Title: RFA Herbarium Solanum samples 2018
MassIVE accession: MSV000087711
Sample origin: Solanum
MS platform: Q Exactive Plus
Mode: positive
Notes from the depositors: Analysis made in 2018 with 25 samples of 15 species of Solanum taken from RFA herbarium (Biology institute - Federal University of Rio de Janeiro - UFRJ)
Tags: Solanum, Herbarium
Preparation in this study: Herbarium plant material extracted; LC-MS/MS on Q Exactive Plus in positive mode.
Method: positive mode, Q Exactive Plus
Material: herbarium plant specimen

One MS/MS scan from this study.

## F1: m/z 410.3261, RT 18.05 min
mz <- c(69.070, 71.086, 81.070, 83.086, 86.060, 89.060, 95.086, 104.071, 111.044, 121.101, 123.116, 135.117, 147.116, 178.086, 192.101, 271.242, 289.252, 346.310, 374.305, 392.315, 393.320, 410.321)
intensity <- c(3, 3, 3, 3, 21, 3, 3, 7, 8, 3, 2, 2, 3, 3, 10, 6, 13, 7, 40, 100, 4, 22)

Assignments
F1 (410.3261): The ion is C24H44NO4+.
Annotated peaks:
  m/z 410.321 C24H44NO4+ (precursor)
  m/z 392.315 C24H42NO3+ (H2O lost)
  m/z 374.305 C24H40NO2+ (2 H2O lost)
  m/z 346.310 C23H40NO+ (CH2O2 + H2O lost)
  m/z 289.252 C20H33O+
  m/z 192.101 C11H14NO2+
  m/z 111.044 C6H7O2+
  m/z 104.071 C4H10NO2+
  m/z 86.060 C4H8NO+
